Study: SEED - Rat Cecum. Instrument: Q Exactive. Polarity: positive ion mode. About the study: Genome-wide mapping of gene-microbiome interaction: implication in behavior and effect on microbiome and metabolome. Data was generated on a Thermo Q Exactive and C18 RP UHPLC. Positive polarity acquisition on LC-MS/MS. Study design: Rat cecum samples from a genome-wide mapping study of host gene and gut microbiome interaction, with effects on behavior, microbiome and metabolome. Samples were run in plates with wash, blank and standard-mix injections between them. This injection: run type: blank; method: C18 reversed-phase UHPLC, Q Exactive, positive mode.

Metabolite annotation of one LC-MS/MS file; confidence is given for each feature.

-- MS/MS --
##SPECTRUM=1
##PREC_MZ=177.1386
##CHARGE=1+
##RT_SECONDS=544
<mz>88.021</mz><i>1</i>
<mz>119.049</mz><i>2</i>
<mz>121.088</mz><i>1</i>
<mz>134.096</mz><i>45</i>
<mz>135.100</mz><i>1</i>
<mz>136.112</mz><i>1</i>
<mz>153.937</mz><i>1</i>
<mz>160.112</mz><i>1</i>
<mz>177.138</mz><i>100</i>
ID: Ion C11H17N2+, likely [M+H]+ of C11H16N2; structure open.
Annotated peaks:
  134.096 C9H12N+ (loss of C2H5N)
  177.138 C11H17N2+ precursor
Ranked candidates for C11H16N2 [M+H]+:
  1-(3-Methylphenyl)piperazine, Cc1cccc(N2CCNCC2)c1 (20%)
  1-(4-methylphenyl)piperazine, Cc1ccc(N2CCNCC2)cc1 (5%)
  Ortho-Methylphenylpiperazine, Cc1ccccc1N1CCNCC1 (3%)
  1-methyl-3-phenylpiperazine, CN1CCNC(c2ccccc2)C1 (3%)
  something else (69%)

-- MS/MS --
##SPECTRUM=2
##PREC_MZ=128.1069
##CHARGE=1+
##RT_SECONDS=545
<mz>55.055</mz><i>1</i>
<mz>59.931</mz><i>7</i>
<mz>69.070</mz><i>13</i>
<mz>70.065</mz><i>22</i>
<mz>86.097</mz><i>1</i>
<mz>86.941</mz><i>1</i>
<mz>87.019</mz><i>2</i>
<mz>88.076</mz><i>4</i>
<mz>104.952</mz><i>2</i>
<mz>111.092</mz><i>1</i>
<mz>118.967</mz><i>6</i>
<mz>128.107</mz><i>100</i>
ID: The ion is C7H14NO+.
Annotated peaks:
  55.055 C4H7+ (loss of C3H7NO)
  69.070 C5H9+ (loss of C2H5NO)
  70.065 C4H8N+ (loss of C3H6O)
  86.097 C5H12N+ (loss of C2H2O)
  88.076 C4H10NO+ (loss of C3H4)
  128.107 C7H14NO+ precursor
Ranked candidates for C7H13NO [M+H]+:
  1-acetylpiperidine, CC(=O)N1CCCCC1 (13%)
  something else (87%)

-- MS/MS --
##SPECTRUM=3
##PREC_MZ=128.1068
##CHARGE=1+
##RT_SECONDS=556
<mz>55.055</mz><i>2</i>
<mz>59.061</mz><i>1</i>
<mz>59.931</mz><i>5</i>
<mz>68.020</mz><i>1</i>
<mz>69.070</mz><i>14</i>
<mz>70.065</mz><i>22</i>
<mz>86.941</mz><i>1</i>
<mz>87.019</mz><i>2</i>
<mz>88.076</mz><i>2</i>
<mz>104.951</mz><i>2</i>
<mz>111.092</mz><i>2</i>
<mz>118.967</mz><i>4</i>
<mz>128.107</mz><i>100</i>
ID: The ion is C7H14NO+.
Annotated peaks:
  55.055 C4H7+ (loss of C3H7NO)
  69.070 C5H9+ (loss of C2H5NO)
  70.065 C4H8N+ (loss of C3H6O)
  88.076 C4H10NO+ (loss of C3H4)
  128.107 C7H14NO+ precursor
Ranked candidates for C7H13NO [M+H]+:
  1-acetylpiperidine, CC(=O)N1CCCCC1 (13%)
  something else (87%)

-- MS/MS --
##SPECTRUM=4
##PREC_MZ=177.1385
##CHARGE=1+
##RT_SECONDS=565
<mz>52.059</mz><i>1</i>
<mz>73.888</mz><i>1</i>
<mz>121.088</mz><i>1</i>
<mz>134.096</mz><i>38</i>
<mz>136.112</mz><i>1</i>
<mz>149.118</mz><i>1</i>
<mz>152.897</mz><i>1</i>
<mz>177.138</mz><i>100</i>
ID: Ion C11H17N2+, likely [M+H]+ of C11H16N2; structure open.
Annotated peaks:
  134.096 C9H12N+ (loss of C2H5N)
  177.138 C11H17N2+ precursor

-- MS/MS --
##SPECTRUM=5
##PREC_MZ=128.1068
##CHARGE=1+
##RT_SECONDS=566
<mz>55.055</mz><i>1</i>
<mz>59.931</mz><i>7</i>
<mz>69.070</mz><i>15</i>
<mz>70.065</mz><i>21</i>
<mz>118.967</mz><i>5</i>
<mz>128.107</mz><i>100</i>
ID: The ion is C7H14NO+.
Annotated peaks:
  55.055 C4H7+ (loss of C3H7NO)
  69.070 C5H9+ (loss of C2H5NO)
  70.065 C4H8N+ (loss of C3H6O)
  128.107 C7H14NO+ precursor
Ranked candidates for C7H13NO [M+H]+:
  1-acetylpiperidine, CC(=O)N1CCCCC1 (13%)
  something else (87%)

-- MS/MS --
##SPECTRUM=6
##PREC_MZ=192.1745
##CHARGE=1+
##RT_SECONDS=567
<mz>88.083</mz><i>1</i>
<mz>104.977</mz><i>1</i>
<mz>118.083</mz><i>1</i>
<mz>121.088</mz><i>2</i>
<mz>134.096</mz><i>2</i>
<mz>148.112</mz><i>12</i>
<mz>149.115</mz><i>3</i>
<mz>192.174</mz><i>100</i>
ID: The ion is C13H22N+.
Annotated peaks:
  121.088 C8H11N+•
  134.096 C9H12N+ (loss of C4H10)
  148.112 C10H14N+ (loss of C3H8)
  192.174 C13H22N+ precursor

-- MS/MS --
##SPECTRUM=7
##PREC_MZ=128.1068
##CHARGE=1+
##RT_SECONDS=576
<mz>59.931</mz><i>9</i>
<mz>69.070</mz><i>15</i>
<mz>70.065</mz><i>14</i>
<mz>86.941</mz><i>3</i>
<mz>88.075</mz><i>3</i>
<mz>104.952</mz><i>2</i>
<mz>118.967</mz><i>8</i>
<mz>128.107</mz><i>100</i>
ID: The ion is C7H14NO+.
Annotated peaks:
  69.070 C5H9+ (loss of C2H5NO)
  70.065 C4H8N+ (loss of C3H6O)
  88.075 C4H10NO+ (loss of C3H4)
  128.107 C7H14NO+ precursor
Ranked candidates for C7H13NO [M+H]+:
  1-acetylpiperidine, CC(=O)N1CCCCC1 (13%)
  something else (87%)

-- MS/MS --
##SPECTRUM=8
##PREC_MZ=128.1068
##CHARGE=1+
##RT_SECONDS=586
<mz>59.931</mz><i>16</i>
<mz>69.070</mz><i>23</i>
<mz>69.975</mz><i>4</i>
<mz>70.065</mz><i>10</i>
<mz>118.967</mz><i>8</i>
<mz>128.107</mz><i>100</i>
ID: The ion is C7H14NO+.
Annotated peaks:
  69.070 C5H9+ (loss of C2H5NO)
  70.065 C4H8N+ (loss of C3H6O)
  128.107 C7H14NO+ precursor
Ranked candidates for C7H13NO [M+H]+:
  1-acetylpiperidine, CC(=O)N1CCCCC1 (13%)
  something else (87%)

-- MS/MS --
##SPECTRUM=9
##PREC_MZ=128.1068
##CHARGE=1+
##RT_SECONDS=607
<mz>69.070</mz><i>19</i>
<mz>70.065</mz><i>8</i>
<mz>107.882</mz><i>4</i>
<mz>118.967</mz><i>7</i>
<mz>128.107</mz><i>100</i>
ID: The ion is C7H14NO+.
Annotated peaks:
  69.070 C5H9+ (loss of C2H5NO)
  70.065 C4H8N+ (loss of C3H6O)
  128.107 C7H14NO+ precursor
Ranked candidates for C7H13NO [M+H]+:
  1-acetylpiperidine, CC(=O)N1CCCCC1 (13%)
  something else (87%)
